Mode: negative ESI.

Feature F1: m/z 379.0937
mz:144.045 ab:11 C9H6NO- / mz:145.053 ab:41 C9H7NO-• / mz:146.061 ab:26 C9H8NO- / mz:188.986 ab:3 / mz:190.050 ab:11 C10H8NO3- / mz:273.103 ab:5 C18H13N2O- / mz:291.113 ab:100 C18H15N2O2- (loss of C2O4) / mz:292.117 ab:16 / mz:300.039 ab:12 C14H8N2O6-• / mz:317.093 ab:6 C19H13N2O3- (loss of CH2O3) / mz:335.104 ab:8 C19H15N2O4- (loss of CO2) / mz:379.093 ab:8 precursor
Result: Ion C20H15N2O6-, likely [M-H]- of C20H16N2O6; structure open. Confidence 0.97. Energy setting: 25.

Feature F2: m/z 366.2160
mz:113.024 ab:3 C5H5O3- / mz:130.087 ab:4 C6H12NO2- / mz:175.025 ab:1 / mz:190.051 ab:1 C10H8NO3- / mz:191.035 ab:1 / mz:191.130 ab:1 / mz:232.109 ab:2 C12H14N3O2- / mz:235.120 ab:6 C11H15N4O2- / mz:285.984 ab:1 / mz:302.144 ab:1 / mz:322.225 ab:1 C16H28N5O2- (loss of CO2) / mz:366.215 ab:100 precursor
Result: Ion C17H28N5O4-, likely [M-H]- of C17H29N5O4; structure open. Confidence 0.98. Energy setting: 15.
Candidates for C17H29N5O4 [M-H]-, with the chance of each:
  CC(C)CC(NC(=O)C(Cc1cnc[nH]1)NC(=O)C(N)C(C)C)C(=O)O 0.05
  CCC(C)C(NC(=O)C(Cc1cnc[nH]1)NC(=O)C(N)C(C)C)C(=O)O 0.05
  not listed 0.90

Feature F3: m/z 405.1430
mz:113.024 ab:3 C5H5O3- / mz:128.035 ab:2 C5H6NO3- / mz:175.025 ab:3 / mz:193.035 ab:1 / mz:203.002 ab:3 / mz:204.005 ab:1 / mz:212.002 ab:1 / mz:275.921 ab:2 / mz:276.099 ab:9 C16H13F3N- / mz:276.920 ab:1 / mz:361.152 ab:2 C20H20F3N2O- (loss of CO2) / mz:377.999 ab:1 / mz:387.132 ab:3 C21H18F3N2O2- (loss of H2O) / mz:405.142 ab:100 precursor
Result: Ion C21H20F3N2O3-; neutral C21H21F3N2O3, RDBE 11; structure open. Energy setting: 15.

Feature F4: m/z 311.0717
mz:182.028 ab:70 C8H8NO2S- / mz:183.032 ab:100 / mz:184.024 ab:6
Result: The ion is C13H15N2O5S-. Class: Carboxylic acids and derivatives. Confidence 0.93. Energy setting: 20.

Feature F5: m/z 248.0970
mz:119.053 ab:100 C5H11OS- / mz:154.027 ab:3
Result: Ion C10H18NO4S-, likely [M-H]- of C10H19NO4S; structure open. Confidence 0.97. Energy setting: 40.
Candidates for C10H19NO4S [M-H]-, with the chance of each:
  N-acetylfelinine*, CC(=O)NC(CSC(C)(C)CCO)C(=O)O 0.15
  2-acetamido-3-(5-hydroxypentylsulfanyl)propanoic acid, CC(=O)NC(CSCCCCCO)C(=O)O (in silico) 0.03
  not listed 0.82

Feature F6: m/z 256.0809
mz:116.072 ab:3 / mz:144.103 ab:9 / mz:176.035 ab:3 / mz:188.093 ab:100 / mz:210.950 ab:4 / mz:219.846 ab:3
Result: No confident match or formula. Energy setting: 25.

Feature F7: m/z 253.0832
mz:58.029 ab:22 C2H4NO- / mz:59.013 ab:10 C2H3O2- / mz:71.013 ab:6 C3H3O2- / mz:74.024 ab:35 C2H4NO2- / mz:92.049 ab:12 C6H6N- / mz:93.034 ab:28 C6H5O- / mz:96.960 ab:20 / mz:100.003 ab:46 C3H2NO3- / mz:109.029 ab:11 C6H5O2- / mz:116.049 ab:7 C8H6N- / mz:123.056 ab:16 C6H7N2O- / mz:124.007 ab:5 / mz:124.039 ab:5 / mz:126.904 ab:12 / mz:134.061 ab:52 C8H8NO- / mz:149.071 ab:100 C8H9N2O- / mz:150.055 ab:40 C8H8NO2- / mz:150.074 ab:7 / mz:152.071 ab:6 C8H10NO2- / mz:166.050 ab:19 C8H8NO3- (loss of C3H5NO2) / mz:169.065 ab:11 / mz:173.071 ab:12 C10H9N2O- (loss of CH4O4) / mz:178.050 ab:11 C9H8NO3- (loss of C2H5NO2) / mz:190.017 ab:9 / mz:191.082 ab:21 C10H11N2O2- (loss of CH2O3) / mz:194.996 ab:6 / mz:209.056 ab:5 C9H9N2O4- (loss of C2H4O) / mz:226.087 ab:11
Result: Ion C11H13N2O5-, likely [M-H]- of C11H14N2O5; structure open. Confidence 0.80. Energy setting: 30.

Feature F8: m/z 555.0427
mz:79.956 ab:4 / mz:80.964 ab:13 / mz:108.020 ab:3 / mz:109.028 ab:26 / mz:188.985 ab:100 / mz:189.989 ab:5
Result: Unknown. Energy setting: 50.

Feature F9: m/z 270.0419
mz:58.995 ab:9 C2H3S- / mz:72.972 ab:6 H2NaOS- / mz:84.045 ab:9 C4H6NO- / mz:93.034 ab:6 C6H5O- / mz:96.960 ab:4 HO4S- / mz:102.985 ab:23 C3H3O2S- / mz:140.999 ab:100 C4H6NaO2S- / mz:142.002 ab:4 / mz:152.917 ab:5 / mz:184.004 ab:5 C5H7NNaO3S- (loss of C4H6O2)
Result: Ion C9H13NNaO5S-, likely [M+Na-2H]- of C9H15NO5S; structure open. Class: Carboxylic acids and derivatives. Another ion of the same compound would help confirm this. Confidence 0.90. Energy setting: 50.

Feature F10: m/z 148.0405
mz:91.931 ab:1 / mz:120.045 ab:9 C7H6NO- (loss of CO) / mz:133.017 ab:2 / mz:148.040 ab:100 precursor
Result: Ion C8H6NO2-, likely [M-H]- of C8H7NO2; structure open. Confidence 0.91. Energy setting: 20.

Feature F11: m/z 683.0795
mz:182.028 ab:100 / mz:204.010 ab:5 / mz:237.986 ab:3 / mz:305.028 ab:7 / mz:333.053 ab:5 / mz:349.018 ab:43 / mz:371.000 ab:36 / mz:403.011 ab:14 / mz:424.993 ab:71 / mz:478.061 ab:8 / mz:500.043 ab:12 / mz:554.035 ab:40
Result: No annotation. Energy setting: 30.

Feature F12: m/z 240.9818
mz:161.024 ab:100 C9H5O3- (loss of SO3) / mz:240.982 ab:69 precursor
Result: Ion C9H5O6S-, likely [M-H]- of C9H6O6S; structure open. Confidence 0.91. Energy setting: 15.
Candidates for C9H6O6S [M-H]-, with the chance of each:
  Umbelliferone sulfate, O=c1ccc2ccc(OS(=O)(=O)O)cc2o1 0.22
  not listed 0.78

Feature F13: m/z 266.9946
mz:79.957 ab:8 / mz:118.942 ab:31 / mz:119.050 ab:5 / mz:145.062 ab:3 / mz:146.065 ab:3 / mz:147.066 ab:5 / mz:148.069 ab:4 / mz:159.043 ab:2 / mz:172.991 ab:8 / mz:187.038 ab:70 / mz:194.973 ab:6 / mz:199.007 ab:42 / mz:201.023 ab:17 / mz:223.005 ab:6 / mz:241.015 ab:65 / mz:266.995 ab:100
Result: Not annotated. Energy setting: 30.

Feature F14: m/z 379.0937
mz:144.045 ab:9 C9H6NO- / mz:145.053 ab:15 C9H7NO-• / mz:146.060 ab:11 C9H8NO- / mz:188.986 ab:4 / mz:190.050 ab:15 C10H8NO3- / mz:273.103 ab:4 / mz:291.113 ab:100 C18H15N2O2- (loss of C2O4) / mz:292.117 ab:15 / mz:300.039 ab:13 C14H8N2O6-• / mz:317.093 ab:5 C19H13N2O3- (loss of CH2O3) / mz:335.103 ab:23 C19H15N2O4- (loss of CO2) / mz:336.107 ab:4 / mz:379.093 ab:40 precursor
Result: Ion C20H15N2O6-, likely [M-H]- of C20H16N2O6; structure open. Confidence 0.97. Energy setting: 20.

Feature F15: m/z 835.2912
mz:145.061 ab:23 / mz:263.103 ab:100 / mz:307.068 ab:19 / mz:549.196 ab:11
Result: Unassigned. Energy setting: 25.

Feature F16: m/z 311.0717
mz:182.028 ab:71 C8H8NO2S- / mz:183.032 ab:100 / mz:184.024 ab:6
Result: The ion is C13H15N2O5S-. Class: Carboxylic acids and derivatives. Confidence 0.93. Energy setting: 30.

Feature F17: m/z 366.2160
mz:67.030 ab:1 / mz:85.029 ab:1 C4H5O2- / mz:95.014 ab:1 / mz:113.024 ab:6 C5H5O3- / mz:130.087 ab:20 C6H12NO2- / mz:155.082 ab:1 / mz:175.025 ab:1 / mz:188.119 ab:1 C11H14N3- / mz:190.051 ab:1 C10H8NO3- / mz:191.035 ab:2 C10H7O4- / mz:191.130 ab:9 / mz:206.130 ab:2 C11H16N3O- / mz:232.109 ab:7 C12H14N3O2- / mz:233.130 ab:1 C13H17N2O2- / mz:235.120 ab:18 C11H15N4O2- / mz:239.153 ab:1 / mz:285.984 ab:1 / mz:297.980 ab:1 / mz:302.143 ab:2 / mz:322.225 ab:6 C16H28N5O2- (loss of CO2) / mz:366.215 ab:100 precursor
Result: Ion C17H28N5O4-, likely [M-H]- of C17H29N5O4; structure open. Confidence 0.98. Energy setting: 20.
Candidates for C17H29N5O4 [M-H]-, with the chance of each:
  CC(C)CC(NC(=O)C(Cc1cnc[nH]1)NC(=O)C(N)C(C)C)C(=O)O 0.05
  CCC(C)C(NC(=O)C(Cc1cnc[nH]1)NC(=O)C(N)C(C)C)C(=O)O 0.05
  not listed 0.90

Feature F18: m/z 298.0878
mz:61.971 ab:9 / mz:63.962 ab:7 / mz:74.025 ab:6 C2H4NO2- / mz:79.957 ab:3 / mz:79.981 ab:12 / mz:80.965 ab:3 / mz:96.960 ab:4 / mz:134.061 ab:6 C8H8NO- / mz:148.077 ab:100 C9H10NO- / mz:149.072 ab:19 C8H9N2O- / mz:150.056 ab:3 / mz:173.072 ab:27 C10H9N2O- / mz:176.072 ab:3 / mz:190.099 ab:20 C10H12N3O- / mz:195.036 ab:4 / mz:213.034 ab:23 C8H9N2O3S- (loss of C4H7NO) / mz:217.937 ab:7 / mz:218.082 ab:4 / mz:219.030 ab:4 / mz:219.066 ab:7 / mz:223.109 ab:4 / mz:251.975 ab:7 / mz:254.061 ab:11 C10H12N3O3S- (loss of C2H4O) / mz:261.994 ab:8
Result: Ion C12H16N3O4S-, likely [M-H]- of C12H17N3O4S; structure open. Confidence 0.92. Energy setting: 30.

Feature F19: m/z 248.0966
mz:119.053 ab:100 C5H11OS-
Result: Ion C10H18NO4S-, likely [M-H]- of C10H19NO4S; structure open. Class: Carboxylic acids and derivatives. Confidence 0.97. Energy setting: 30.
Candidates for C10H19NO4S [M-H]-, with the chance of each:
  N-acetylfelinine*, CC(=O)NC(CSC(C)(C)CCO)C(=O)O 0.15
  2-acetamido-3-(5-hydroxypentylsulfanyl)propanoic acid, CC(=O)NC(CSCCCCCO)C(=O)O (in silico) 0.03
  not listed 0.82

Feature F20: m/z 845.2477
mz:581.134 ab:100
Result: No annotation. Energy setting: 15.

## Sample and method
Species named by the depositors: Homo sapiens
Data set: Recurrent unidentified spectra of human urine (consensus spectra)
